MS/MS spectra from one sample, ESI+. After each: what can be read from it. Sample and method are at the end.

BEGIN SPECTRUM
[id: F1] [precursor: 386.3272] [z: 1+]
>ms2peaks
(67.054 23) (69.070 47)[C5H9+] (81.070 25) (86.097 999)[C5H12N+] (87.100 280) (97.102 21) (132.103 454)[C6H14NO2+] (133.106 185) (214.160 38) (369.321 27)
END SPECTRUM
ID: Composition C22H44NO4+; not identified further. (p = 1.00). Eluted at 656 s.

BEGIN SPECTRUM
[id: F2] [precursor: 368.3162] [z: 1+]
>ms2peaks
(67.054 26) (69.070 59)[C5H9+] (81.070 103)[C6H9+] (83.085 41)[C6H11+] (86.096 999)[C5H12N+] (89.060 34) (93.070 31) (95.085 72)[C7H11+] (97.101 45)[C7H13+] (100.076 234)[C5H10NO+]
(105.070 44)[C8H9+] (109.101 33) (114.092 35) (121.102 52)[C9H13+] (132.102 446)[C6H14NO2+] (133.102 28) (135.117 31) (149.133 33) (163.147 28) (194.815 28)
(229.796 26) (368.321 31)
END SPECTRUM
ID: Lipid FA 16:1 amide of leucine (C22H41NO3, [M+H]+); chains and positions are not fixed. (p = 0.90). Eluted at 656 s.

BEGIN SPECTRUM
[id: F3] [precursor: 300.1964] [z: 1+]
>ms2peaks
(67.054 87)[C5H7+] (69.070 98)[C5H9+] (79.054 208)[C6H7+] (81.070 128)[C6H9+] (93.070 626)[C7H9+] (95.085 149)[C7H11+] (107.085 569)[C8H11+ (C11H15NO2 lost)] (120.044 204)[C7H6NO+ (C12H20O lost)] (121.101 594)[C9H13+ (C10H13NO2 lost)] (132.044 87)[C8H6NO+ (C11H20O lost)]
(135.117 120)[C10H15+ (C9H11NO2 lost)] (136.112 89)[C9H14N+ (C10H12O2 lost)] (148.039 247)[C8H6NO2+ (C11H20 lost)] (150.128 247)[C10H16N+ (C9H10O2 lost)] (158.060 99)[C10H8NO+ (C9H18O lost)] (163.148 493)[C12H19+ (C7H7NO2 lost)] (186.091 141)[C12H12NO+ (C7H14O lost)] (198.091 182)[C13H12NO+ (C6H14O lost)] (212.107 113)[C14H14NO+ (C5H12O lost)] (224.107 115)
(228.102 177)[C14H14NO2+ (C5H12 lost)] (240.139 242)[C16H18NO+ (C3H8O lost)] (242.118 124)[C15H16NO2+ (C4H10 lost)] (254.155 128)[C17H20NO+ (C2H6O lost)] (256.134 134)[C16H18NO2+ (C3H8 lost)] (270.149 210)[C17H20NO2+ (C2H6 lost)] (282.186 240)[C19H24NO+ (H2O lost)] (300.196 999)[C19H26NO2+ precursor]
END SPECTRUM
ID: Composition C19H26NO2+; not identified further. (p = 1.00). Eluted at 656 s.

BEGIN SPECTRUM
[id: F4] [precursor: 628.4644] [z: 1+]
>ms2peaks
(87.044 106)[C4H7O2+] (89.060 999)[C4H9O2+] (103.039 180)[C4H7O3+] (131.070 34) (133.086 640)[C6H13O3+] (175.097 21) (177.112 146)[C8H17O4+] (221.139 39) (283.176 21) (327.202 30)
(371.228 29) (415.254 295)[C18H39O10+] (429.234 47)[C18H37O11+ (C13H29N lost)]
END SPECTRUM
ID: Ion C31H66NO11+, likely [M+NH4]+ of C31H62O11; structure open. (p = 0.98). Eluted at 660 s.

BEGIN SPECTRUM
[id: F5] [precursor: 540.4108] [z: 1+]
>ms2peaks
(87.044 125)[C4H7O2+] (89.060 999)[C4H9O2+] (103.039 322)[C4H7O3+] (131.070 48)[C6H11O3+] (133.086 699)[C6H13O3+] (147.065 36) (175.097 31) (177.112 123)[C8H17O4+] (207.123 23) (221.139 34)
(235.118 23) (239.149 44)[C10H23O6+] (283.176 44)[C12H27O7+] (295.176 23) (327.202 482)[C14H31O8+] (341.181 128)[C14H29O9+ (C13H29N lost)]
END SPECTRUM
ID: Ion C27H58NO9+, likely [M+NH4]+ of C27H54O9; structure open. Class: Carboxylic acids and derivatives. (p = 0.98). Eluted at 660 s.
Possible structures for C27H54O9 [M+NH4]+ (probability): CCCCCCCCCCCCCOCCOCCOCCOCCOCCOCCOCC(=O)O 0.27 | CCCCCCCCCCCCCOC(=O)COCCOCCOCCOCCOCCOCCO (in silico) 0.03 | none of these 0.70

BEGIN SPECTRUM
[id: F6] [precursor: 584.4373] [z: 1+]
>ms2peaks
(87.044 102)[C4H7O2+] (89.060 999)[C4H9O2+] (103.039 247)[C4H7O3+] (131.070 36) (133.086 633)[C6H13O3+] (175.097 22) (177.112 145)[C8H17O4+] (221.139 30) (283.176 43)[C12H27O7+] (327.201 43)[C14H31O8+]
(371.228 390)[C16H35O9+] (385.208 76)[C16H33O10+ (C13H29N lost)]
END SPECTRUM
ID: Ion C29H62NO10+, likely [M+NH4]+ of C29H58O10; structure open. (p = 0.99). Eluted at 660 s.
Possible structures for C29H58O10 [M+NH4]+ (probability): CCCCCCCCCCCCC(=O)OCCOCCOCCOCCOCCOCCOCCOCCO (in silico) 0.11 | none of these 0.89

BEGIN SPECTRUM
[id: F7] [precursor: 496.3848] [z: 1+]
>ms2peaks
(71.086 25) (87.044 145)[C4H7O2+] (89.060 999)[C4H9O2+] (103.039 388)[C4H7O3+] (103.075 31) (131.070 82)[C6H11O3+] (133.086 573)[C6H13O3+] (147.065 32) (163.097 26) (175.097 55)[C8H15O4+]
(177.112 142)[C8H17O4+] (191.091 24) (195.123 52)[C8H19O5+] (197.190 21) (239.149 47)[C10H23O6+] (251.149 86)[C11H23O6+] (279.144 41) (283.175 547)[C12H27O7+] (297.155 195)[C12H25O8+ (C13H29N lost)]
END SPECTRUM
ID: Ion C25H54NO8+, likely [M+NH4]+ of C25H50O8; structure open. Class: Carboxylic acids and derivatives. (p = 0.94). Eluted at 660 s.
Possible structures for C25H50O8 [M+NH4]+ (probability): CCCCCCCCCCCCCOCCOCCOCCOCCOCCOCC(=O)O 0.07 | CCCCCCCCCCCCCOC(=O)COCCOCCOCCOCCOCCO (in silico) 0.03 | none of these 0.90

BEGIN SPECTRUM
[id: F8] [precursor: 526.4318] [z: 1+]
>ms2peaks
(87.044 33) (89.060 999) (133.086 660) (177.112 122) (221.139 28) (239.149 46)[C10H23O6+] (283.176 45)[C12H27O7+] (327.202 557)[C14H31O8+ (C13H29N lost)]
END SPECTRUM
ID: Ion C27H60NO8+, likely [M+NH4]+ of C27H56O8; structure open. (p = 0.99). Eluted at 663 s.
Possible structures for C27H56O8 [M+NH4]+ (probability): CCCCCCCCCCCCCOCCOCCOCCOCCOCCOCCOCCO 0.19 | CCCCCCCCCCCC(C)OCCOCCOCCOCCOCCOCCOCCO (in silico) 0.10 | none of these 0.71

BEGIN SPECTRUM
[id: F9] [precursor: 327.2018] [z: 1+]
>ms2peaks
(62.060 115) (71.060 39) (87.044 58)[C4H7O2+] (89.060 999)[C4H9O2+] (90.976 22) (133.086 285)[C6H13O3+ (C8H18O5 lost)] (177.113 27)
END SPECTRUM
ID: [M+H]+ of C14H30O8: heptaethylene glycol, OCCOCCOCCOCCOCCOCCOCCO, or an isomer much like it. (p = 0.92). Eluted at 665 s.
Possible structures for C14H30O8 [M+H]+ (probability): heptaethylene glycol, OCCOCCOCCOCCOCCOCCOCCO 0.48 | none of these 0.52

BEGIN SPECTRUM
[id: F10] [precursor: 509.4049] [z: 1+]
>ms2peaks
(87.044 30) (89.060 999) (133.086 546) (177.112 92) (239.149 28) (283.176 50)[C12H27O7+] (327.203 149)[C14H31O8+ (C13H26 lost)]
END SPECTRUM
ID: Ion C27H57O8+, likely [M+H]+ of C27H56O8; structure open. (p = 0.97). Eluted at 666 s.
Possible structures for C27H56O8 [M+H]+ (probability): CCCCCCCCCCCCCOCCOCCOCCOCCOCCOCCOCCO 0.17 | CCCCCCCCCCCC(C)OCCOCCOCCOCCOCCOCCOCCO (in silico) 0.08 | CC(C)CCCCCCCCCCOCCOCCOCCOCCOCCOCCOCCO 0.04 | none of these 0.71

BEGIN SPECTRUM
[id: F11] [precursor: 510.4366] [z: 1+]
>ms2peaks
(87.044 28) (89.059 913) (90.063 28) (111.044 28) (129.054 28) (133.086 574) (134.089 22) (177.112 151) (195.122 51)[C8H19O5+] (205.086 27)
(239.149 57)[C10H23O6+] (283.175 999)[C12H27O7+] (291.159 99) (510.435 119)[C27H60NO7+ precursor]
END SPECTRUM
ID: Ion C27H60NO7+, likely [M+NH4]+ of C27H56O7; structure open. (p = 0.96). Eluted at 666 s.
Possible structures for C27H56O7 [M+NH4]+ (probability): CCCCCCCCCCCCCCCOCCOCCOCCOCCOCCOCCO 0.36 | CCCCCCCCCCCCCC(C)OCCOCCOCCOCCOCCOCCO (in silico) 0.07 | none of these 0.57

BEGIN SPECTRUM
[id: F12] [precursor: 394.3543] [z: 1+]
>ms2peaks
(71.086 24) (89.060 999) (107.070 47)[C4H11O3+] (133.086 424) (151.097 82)[C6H15O4+] (177.112 81) (195.123 828)[C8H19O5+ (C13H29N lost)]
END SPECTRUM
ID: Ion C21H48NO5+, likely [M+NH4]+ of C21H44O5; structure open. (p = 0.98). Eluted at 668 s.
Possible structures for C21H44O5 [M+NH4]+ (probability): 2-[2-[2-(2-tridecoxyethoxy)ethoxy]ethoxy]ethanol, CCCCCCCCCCCCCOCCOCCOCCOCCO 0.13 | 2-[2-[2-(2-tridecan-7-yloxyethoxy)ethoxy]ethoxy]ethanol, CCCCCCC(CCCCCC)OCCOCCOCCOCCO 0.06 | CCCCCCCCCCCC(C)OCCOCCOCCOCCO (in silico) 0.04 | none of these 0.77

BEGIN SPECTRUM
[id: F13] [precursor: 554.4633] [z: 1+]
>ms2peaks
(85.101 20) (87.044 94)[C4H7O2+] (89.059 999) (103.039 86)[C4H7O3+] (131.070 26) (133.086 737) (177.112 155) (211.206 35) (221.139 40) (239.149 51)[C10H23O6+]
(255.231 37) (283.175 62)[C12H27O7+] (327.201 794)[C14H31O8+] (554.463 141)[C29H64NO8+ precursor]
END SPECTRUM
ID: Ion C29H64NO8+, likely [M+NH4]+ of C29H60O8; structure open. (p = 0.98). Eluted at 670 s.
Possible structures for C29H60O8 [M+NH4]+ (probability): CCCCCCCCCCCCCCCOCCOCCOCCOCCOCCOCCOCCO 0.24 | CCCCCCCCCCCCCC(C)OCCOCCOCCOCCOCCOCCOCCO (in silico) 0.06 | none of these 0.70

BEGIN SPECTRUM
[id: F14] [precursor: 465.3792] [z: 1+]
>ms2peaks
(87.044 20) (89.060 999) (133.086 471) (177.112 91) (195.123 34) (239.150 32) (283.176 190)[C12H27O7+ (C13H26 lost)]
END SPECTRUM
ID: Ion C25H53O7+, likely [M+H]+ of C25H52O7; structure open. (p = 0.99). Eluted at 670 s.
Possible structures for C25H52O7 [M+H]+ (probability): CCCCCCCCCCCCCOCCOCCOCCOCCOCCOCCO 0.18 | CCCCCCCCCCCC(C)OCCOCCOCCOCCOCCOCCO (in silico) 0.09 | none of these 0.73

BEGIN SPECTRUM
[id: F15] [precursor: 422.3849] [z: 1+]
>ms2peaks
(87.044 42)[C4H7O2+] (89.059 999) (90.063 105) (107.070 24) (133.086 468) (134.089 84) (151.096 59)[C6H15O4+] (171.138 29) (172.142 25) (177.113 62)
(195.123 875)[C8H19O5+] (211.205 21) (239.149 99) (240.153 67) (422.382 40)[C23H52NO5+ precursor]
END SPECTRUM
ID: Ion C23H52NO5+, likely [M+NH4]+ of C23H48O5; structure open. (p = 0.92). Eluted at 671 s.
Possible structures for C23H48O5 [M+NH4]+ (probability): 2-[2-[2-(2-pentadecoxyethoxy)ethoxy]ethoxy]ethanol, CCCCCCCCCCCCCCCOCCOCCOCCOCCO 0.48 | none of these 0.52

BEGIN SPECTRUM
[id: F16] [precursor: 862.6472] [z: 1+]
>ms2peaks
(103.039 228)[C4H7O3+] (109.122 29) (113.060 39) (117.055 81)[C5H9O3+] (117.091 86)[C6H13O2+] (128.030 38) (131.071 78)[C6H11O3+] (133.086 999)[C6H13O3+] (175.097 61)[C8H15O4+] (177.113 273)[C8H17O4+]
(177.127 48)[C12H17O+] (205.108 215)[C9H17O5+] (221.139 105)[C10H21O5+] (259.171 143) (356.268 85) (364.311 63) (374.281 52) (382.320 65) (452.066 50) (491.832 51)
(545.539 58) (635.387 126)[C28H59O15+] (663.384 92) (773.598 70)
END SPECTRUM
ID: Ion C43H92NO15+, likely [M+NH4]+ of C43H88O15; structure open. (p = 0.91). Eluted at 671 s.
Possible structures for C43H88O15 [M+NH4]+ (probability): CCCCCCCCCCCCCCCOCCOCCOCCOCCOCCOCCOCCOCCOCCOCCOCCOCCOCCOCCO 0.52 | none of these 0.48

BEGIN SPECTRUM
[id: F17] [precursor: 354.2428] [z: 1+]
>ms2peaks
(69.070 320)[C5H9+] (83.085 146)[C6H11+] (93.070 360)[C7H9+] (95.085 154)[C7H11+] (105.070 190)[C8H9+] (107.085 361)[C8H11+] (109.101 148)[C8H13+] (119.086 546)[C9H11+] (121.101 426)[C9H13+] (132.044 541)[C8H6NO+]
(133.101 683)[C10H13+] (135.117 183)[C10H15+] (147.117 928)[C11H15+] (150.055 380)[C8H8NO2+] (158.060 142)[C10H8NO+ (C13H24O lost)] (160.076 670)[C10H10NO+ (C13H22O lost)] (161.133 555)[C12H17+ (C11H15NO2 lost)] (163.148 749)[C12H19+ (C11H13NO2 lost)] (174.092 213)[C11H12NO+ (C12H20O lost)] (175.148 612)[C13H19+ (C10H13NO2 lost)]
(176.071 190)[C10H10NO2+ (C13H22 lost)] (178.086 144)[C10H12NO2+ (C13H20 lost)] (189.164 303)[C14H21+ (C9H11NO2 lost)] (217.195 999)[C16H25+ (C7H7NO2 lost)] (238.123 180)[C16H16NO+ (C7H16O lost)] (242.118 266)[C15H16NO2+ (C8H16 lost)] (256.134 355)[C16H18NO2+ (C7H14 lost)] (354.243 551)[C23H32NO2+ precursor]
END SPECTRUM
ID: Composition C23H32NO2+; not identified further. (p = 0.96). Eluted at 671 s.

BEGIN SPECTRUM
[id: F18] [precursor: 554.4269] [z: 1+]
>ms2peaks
(73.028 87)[C3H5O2+] (73.046 25) (87.044 261)[C4H7O2+] (89.059 999)[C4H9O2+] (103.039 739)[C4H7O3+] (103.075 49)[C5H11O2+] (131.070 97)[C6H11O3+] (133.086 703)[C6H13O3+] (147.065 80)[C6H11O4+] (163.096 28)
(175.096 54)[C8H15O4+] (177.112 126)[C8H17O4+] (191.092 27) (207.123 58)[C9H19O5+] (211.206 35) (221.138 41)[C10H21O5+] (223.064 57) (235.118 44)[C10H19O6+] (239.149 49)[C10H23O6+] (255.232 25)
(283.175 53)[C12H27O7+] (285.009 31) (295.176 64)[C13H27O7+] (299.063 25) (323.170 44) (327.202 372)[C14H31O8+] (341.181 327)[C14H29O9+] (355.070 88)
END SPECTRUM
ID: Ion C28H60NO9+, likely [M+NH4]+ of C28H56O9; structure open. (p = 0.95). Eluted at 675 s.

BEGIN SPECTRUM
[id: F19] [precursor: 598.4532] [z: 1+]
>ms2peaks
(85.101 40)[C6H13+] (87.044 211)[C4H7O2+] (89.060 999)[C4H9O2+] (103.039 504)[C4H7O3+] (103.075 24) (131.070 74)[C6H11O3+] (133.086 660)[C6H13O3+] (147.065 49)[C6H11O4+] (163.097 22) (175.097 42)[C8H15O4+]
(177.112 156)[C8H17O4+] (205.107 20) (207.123 21) (211.206 28) (221.139 34) (235.118 24) (255.232 23) (283.175 48)[C12H27O7+] (327.202 42)[C14H31O8+] (339.202 29)
(371.228 304)[C16H35O9+] (385.207 160)[C16H33O10+] (399.223 34)
END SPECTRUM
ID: Ion C30H64NO10+, likely [M+NH4]+ of C30H60O10; structure open. (p = 0.98). Eluted at 675 s.

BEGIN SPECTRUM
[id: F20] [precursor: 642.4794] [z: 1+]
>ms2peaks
(85.101 22) (87.044 200)[C4H7O2+] (89.060 999)[C4H9O2+] (103.039 451)[C4H7O3+] (131.071 69)[C6H11O3+] (133.086 659)[C6H13O3+] (147.066 47)[C6H11O4+] (175.097 41)[C8H15O4+] (177.113 147)[C8H17O4+] (205.108 30)
(211.207 23) (221.139 36) (235.118 21) (283.176 25) (327.204 34) (371.228 30) (415.257 217) (429.237 111) (443.252 39)
END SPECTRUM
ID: Ion C32H68NO11+, likely [M+NH4]+ of C32H64O11; structure open. (p = 0.99). Eluted at 675 s.
Possible structures for C32H64O11 [M+NH4]+ (probability): CCCCCCCCCCCCCCOC(=O)COCCOCCOCCOCCOCCOCCOCCOCCO (in silico) 0.10 | CCCCCCCCCCOCCOCCOCCOCCOCCOCCOCCOCCOCC(=O)OC(C)(C)C 0.04 | none of these 0.86

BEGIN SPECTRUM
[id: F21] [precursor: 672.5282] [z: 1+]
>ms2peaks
(87.044 93)[C4H7O2+] (89.060 999)[C4H9O2+] (131.070 32) (133.086 638)[C6H13O3+] (175.097 20) (177.112 150)[C8H17O4+] (221.139 36) (283.176 43)[C12H27O7+] (371.228 23) (415.255 26)
(459.280 285)[C20H43O11+] (672.525 28)[C34H74NO11+ precursor]
END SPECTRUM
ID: Ion C34H74NO11+, likely [M+NH4]+ of C34H70O11; structure open. (p = 0.93). Eluted at 677 s.
Possible structures for C34H70O11 [M+NH4]+ (probability): CCCCCCCCCCCCCCOCCOCCOCCOCCOCCOCCOCCOCCOCCOCCO 0.28 | CCCCCCCCCCCCC(C)OCCOCCOCCOCCOCCOCCOCCOCCOCCOCCO (in silico) 0.05 | none of these 0.67

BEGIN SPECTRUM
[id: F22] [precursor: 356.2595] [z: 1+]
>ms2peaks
(69.070 270)[C5H9+] (79.054 154)[C6H7+] (81.070 136)[C6H9+] (93.070 409)[C7H9+] (95.085 150)[C7H11+] (107.086 366)[C8H11+] (109.101 221)[C8H13+] (120.044 109)[C7H6NO+] (121.101 590)[C9H13+] (123.117 109)[C9H15+]
(132.045 106)[C8H6NO+] (135.117 350)[C10H15+] (149.133 203)[C11H17+] (163.148 270)[C12H19+ (C11H15NO2 lost)] (186.092 158)[C12H12NO+ (C11H22O lost)] (198.092 180)[C13H12NO+ (C10H22O lost)] (212.108 108)[C14H14NO+ (C9H20O lost)] (219.212 308)[C16H27+ (C7H7NO2 lost)] (226.124 386)[C15H16NO+ (C8H18O lost)] (228.103 250)[C14H14NO2+ (C9H20 lost)]
(228.139 145)[C15H18NO+ (C8H16O lost)] (240.139 826)[C16H18NO+ (C7H16O lost)] (244.134 110)[C15H18NO2+ (C8H16 lost)] (246.150 109)[C15H20NO2+ (C8H14 lost)] (256.134 807)[C16H18NO2+ (C7H16 lost)] (257.142 182)[C16H19NO2+•] (258.150 537)[C16H20NO2+ (C7H14 lost)] (356.260 999)[C23H34NO2+ precursor]
END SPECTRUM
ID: Tentative composition C23H34NO2+. (p = 0.76). Eluted at 680 s.

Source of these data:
Sample origin: Burkholderia
Acquired on: Orbitrap ID-X
Preparation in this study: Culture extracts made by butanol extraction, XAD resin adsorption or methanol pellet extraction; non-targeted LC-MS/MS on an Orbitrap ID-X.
Medium: 2S4G
Method: Orbitrap ID-X LC-MS/MS
Extract: butanol
Study: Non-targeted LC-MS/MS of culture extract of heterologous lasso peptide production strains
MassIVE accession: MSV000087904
